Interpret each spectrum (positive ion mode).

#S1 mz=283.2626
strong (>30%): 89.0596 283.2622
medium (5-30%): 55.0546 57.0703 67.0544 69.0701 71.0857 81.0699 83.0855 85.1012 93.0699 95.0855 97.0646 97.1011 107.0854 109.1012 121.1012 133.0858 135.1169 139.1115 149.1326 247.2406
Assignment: The ion is C18H35O2+. Confidence 1.00. Retention 508 s.
Assigned peaks: 283.2622: precursor | 247.2406: C18H31+ loss of 2 H2O | 149.1326: C11H17+ loss of C7H18O2 | 139.1115: C9H15O+ loss of C9H20O | 135.1169: C10H15+ loss of C8H20O2 | 121.1012: C9H13+ loss of C9H22O2 | 109.1012: C8H13+ loss of C10H22O2 | 107.0854: C8H11+ loss of C10H24O2 | 97.1011: C7H13+ loss of C11H22O2 | 97.0646: C6H9O+ loss of C12H26O | 95.0855: C7H11+ loss of C11H24O2 | 93.0699: C7H9+ loss of C11H26O2 | 85.1012: C6H13+ loss of C12H22O2 | 83.0855: C6H11+ | 81.0699: C6H9+ | 71.0857: C5H11+ | 69.0701: C5H9+ | 67.0544: C5H7+ | 57.0703: C4H9+ | 55.0546: C4H7+

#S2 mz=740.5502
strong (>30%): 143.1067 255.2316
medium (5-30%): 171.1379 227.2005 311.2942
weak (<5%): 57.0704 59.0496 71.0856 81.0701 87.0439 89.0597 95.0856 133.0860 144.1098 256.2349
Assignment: Ion C38H78NO12+, likely [M+NH4]+ of C38H74O12; structure open. Confidence 0.99. Retention 518 s.
Assigned peaks: 311.2942: C20H39O2+ | 255.2316: C16H31O2+ | 227.2005: C14H27O2+ | 171.1379: C10H19O2+ | 143.1067: C8H15O2+ | 89.0597: C4H9O2+ | 87.0439: C4H7O2+ | 71.0856: C5H11+
Possible structures for C38H74O12 [M+NH4]+ (probability): CCCCCCCCCCCCCC(=O)OCCOCCOCCOCCOCCOCCOCCOCCOCCOC(=O)CCCCC (in silico) 0.22 | other 0.78

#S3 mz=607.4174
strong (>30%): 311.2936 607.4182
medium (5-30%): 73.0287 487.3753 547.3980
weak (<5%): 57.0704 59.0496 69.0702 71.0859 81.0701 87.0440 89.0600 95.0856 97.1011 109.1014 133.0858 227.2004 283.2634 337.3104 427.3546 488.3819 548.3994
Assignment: Ion C33H60NaO8+, likely [M+Na]+ of C33H60O8; structure open. Confidence 0.92. Retention 529 s.
Assigned peaks: 607.4182: precursor | 427.3546: C27H48NaO2+ loss of C6H12O6 | 311.2936: C20H39O2+ | 73.0287: C3H5O2+

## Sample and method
Organism or sample type: Homo sapiens
Mass spectrometer: Q Exactive
Study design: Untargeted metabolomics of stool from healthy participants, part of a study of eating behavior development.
Material: stool
Method: C18 RP-UHPLC, Q Exactive, positive mode
Extract: ethanol-water (9:1)
Clinical group: healthy
Data set: SEED Group - Eating behavior development in infants
